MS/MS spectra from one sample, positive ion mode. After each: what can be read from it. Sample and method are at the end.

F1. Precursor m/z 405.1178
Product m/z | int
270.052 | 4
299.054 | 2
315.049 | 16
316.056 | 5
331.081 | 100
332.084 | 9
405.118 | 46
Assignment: C20H21O9+; most likely C20H20O9 as [M+H]+. No structure assigned. (p = 0.91). tR 239 s.
Peak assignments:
315.049 = C16H11O7+ (C4H10O2 lost)
331.081 = C17H15O7+ (C3H6O2 lost)
405.118 = C20H21O9+ precursor

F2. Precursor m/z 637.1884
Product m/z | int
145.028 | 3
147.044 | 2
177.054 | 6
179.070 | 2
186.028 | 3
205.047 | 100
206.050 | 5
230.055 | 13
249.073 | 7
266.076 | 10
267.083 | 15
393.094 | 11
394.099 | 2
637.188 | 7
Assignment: C31H34NaO13+; most likely C31H34O13 as [M+Na]+. No structure assigned. (p = 0.98). tR 239 s.
Peak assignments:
177.054 = C10H9O3+
205.047 = C9H10NaO4+
230.055 = C11H11NaO4+•
249.073 = C11H14NaO5+
267.083 = C11H16NaO6+
393.094 = C20H18NaO7+
637.188 = C31H34NaO13+ precursor

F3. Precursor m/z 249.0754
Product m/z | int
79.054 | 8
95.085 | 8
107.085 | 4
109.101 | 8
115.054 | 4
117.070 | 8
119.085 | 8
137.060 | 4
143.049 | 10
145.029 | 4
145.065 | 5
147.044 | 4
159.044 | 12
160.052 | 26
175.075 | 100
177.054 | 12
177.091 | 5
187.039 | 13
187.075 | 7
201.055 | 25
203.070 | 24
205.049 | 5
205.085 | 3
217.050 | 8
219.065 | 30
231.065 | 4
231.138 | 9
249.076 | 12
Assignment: Ion formula C13H13O5+; adduct and structure open. (p = 0.99). tR 240 s.
Peak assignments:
79.054 = C6H7+
115.054 = C9H7+
117.070 = C9H9+
119.085 = C9H11+
143.049 = C10H7O+
145.029 = C9H5O2+
145.065 = C10H9O+
159.044 = C10H7O2+ (C3H6O3 lost)
160.052 = C10H8O2+•
175.075 = C11H11O2+ (C2H2O3 lost)
177.054 = C10H9O3+ (C3H4O2 lost)
177.091 = C11H13O2+ (C2O3 lost)
187.039 = C11H7O3+ (C2H6O2 lost)
187.075 = C12H11O2+ (CH2O3 lost)
201.055 = C12H9O3+ (CH4O2 lost)
203.070 = C12H11O3+ (CH2O2 lost)
205.049 = C11H9O4+ (C2H4O lost)
217.050 = C12H9O4+ (CH4O lost)
219.065 = C12H11O4+ (CH2O lost)
249.076 = C13H13O5+ precursor

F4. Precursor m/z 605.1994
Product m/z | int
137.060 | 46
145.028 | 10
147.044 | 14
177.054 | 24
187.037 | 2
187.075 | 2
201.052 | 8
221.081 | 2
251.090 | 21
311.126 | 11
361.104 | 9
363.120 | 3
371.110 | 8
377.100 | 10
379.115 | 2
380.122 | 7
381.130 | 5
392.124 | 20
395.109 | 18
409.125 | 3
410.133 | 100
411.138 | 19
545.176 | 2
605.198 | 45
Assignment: C31H34NaO11+; most likely C31H34O11 as [M+Na]+. No structure assigned. (p = 0.99). tR 241 s.
Peak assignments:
137.060 = C8H9O2+
145.028 = C9H5O2+
147.044 = C9H7O2+
177.054 = C10H9O3+
201.052 = C10H10NaO3+
311.126 = C17H20NaO4+
361.104 = C20H18NaO5+
371.110 = C18H20NaO7+
377.100 = C20H18NaO6+
381.130 = C20H22NaO6+
392.124 = C21H21NaO6+•
395.109 = C20H20NaO7+
410.133 = C21H23NaO7+•
605.198 = C31H34NaO11+ precursor

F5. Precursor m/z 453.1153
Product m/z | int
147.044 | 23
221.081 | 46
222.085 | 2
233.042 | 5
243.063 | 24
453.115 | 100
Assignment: C22H22NaO9+; most likely C22H22O9 as [M+Na]+. No structure assigned. (p = 0.98). tR 241 s.
Peak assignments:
147.044 = C9H7O2+
221.081 = C12H13O4+
233.042 = C10H10NaO5+
243.063 = C12H12NaO4+
453.115 = C22H22NaO9+ precursor

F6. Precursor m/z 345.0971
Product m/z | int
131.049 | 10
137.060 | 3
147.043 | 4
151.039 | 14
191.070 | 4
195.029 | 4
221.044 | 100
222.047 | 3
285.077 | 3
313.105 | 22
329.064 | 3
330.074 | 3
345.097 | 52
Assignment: C18H17O7+; most likely C18H16O7 as [M+H]+. No structure assigned. (p = 0.94). tR 243 s.
Peak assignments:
131.049 = C9H7O+
151.039 = C8H7O3+
195.029 = C9H7O5+
221.044 = C11H9O5+
345.097 = C18H17O7+ precursor

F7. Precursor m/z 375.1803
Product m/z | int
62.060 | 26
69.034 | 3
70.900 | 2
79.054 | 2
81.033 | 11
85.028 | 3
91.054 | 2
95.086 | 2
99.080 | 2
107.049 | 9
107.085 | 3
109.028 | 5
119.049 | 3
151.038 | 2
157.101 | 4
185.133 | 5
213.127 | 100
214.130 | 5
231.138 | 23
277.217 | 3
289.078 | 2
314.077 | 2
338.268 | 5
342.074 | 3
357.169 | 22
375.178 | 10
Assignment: Ion formula C21H27O6+; adduct and structure open. (p = 0.99). tR 244 s.
Peak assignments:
81.033 = C5H5O+
107.049 = C7H7O+
109.028 = C6H5O2+
157.101 = C12H13+
185.133 = C14H17+
213.127 = C15H17O+
231.138 = C15H19O2+
357.169 = C21H25O5+ (H2O lost)
375.178 = C21H27O6+ precursor

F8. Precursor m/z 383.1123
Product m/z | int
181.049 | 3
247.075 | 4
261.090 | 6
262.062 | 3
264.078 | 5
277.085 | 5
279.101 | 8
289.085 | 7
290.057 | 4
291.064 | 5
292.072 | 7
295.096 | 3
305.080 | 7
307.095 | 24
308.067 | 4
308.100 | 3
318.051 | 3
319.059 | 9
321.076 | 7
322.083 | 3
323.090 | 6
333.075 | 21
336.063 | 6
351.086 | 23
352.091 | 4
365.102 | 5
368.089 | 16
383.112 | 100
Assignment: Ion formula C21H19O7+; adduct and structure open. (p = 1.00). tR 244 s.
Peak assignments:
181.049 = C9H9O4+
247.075 = C17H11O2+
261.090 = C18H13O2+
262.062 = C17H10O3+•
264.078 = C17H12O3+•
277.085 = C18H13O3+
279.101 = C18H15O3+
289.085 = C19H13O3+ (C2H6O4 lost)
290.057 = C18H10O4+•
291.064 = C18H11O4+ (C3H8O3 lost)
292.072 = C18H12O4+•
295.096 = C18H15O4+ (C3H4O3 lost)
305.080 = C19H13O4+ (C2H6O3 lost)
307.095 = C19H15O4+ (C2H4O3 lost)
308.067 = C18H12O5+•
318.051 = C19H10O5+•
319.059 = C19H11O5+ (C2H8O2 lost)
321.076 = C19H13O5+ (C2H6O2 lost)
322.083 = C19H14O5+•
323.090 = C19H15O5+ (C2H4O2 lost)
333.075 = C20H13O5+ (CH6O2 lost)
336.063 = C19H12O6+•
351.086 = C20H15O6+ (CH4O lost)
365.102 = C21H17O6+ (H2O lost)
368.089 = C20H16O7+•
383.112 = C21H19O7+ precursor

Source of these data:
Source given for the study: C57BL/6N
Instrument: Q Exactive
Material: rodent bedding
Extract: methanol-water (1:1)
Time: necropsy
Method: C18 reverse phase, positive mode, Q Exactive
Latitude and longitude as deposited: 42.06 N, 87.67 W
Data set: ONR Primary - Stool
Repository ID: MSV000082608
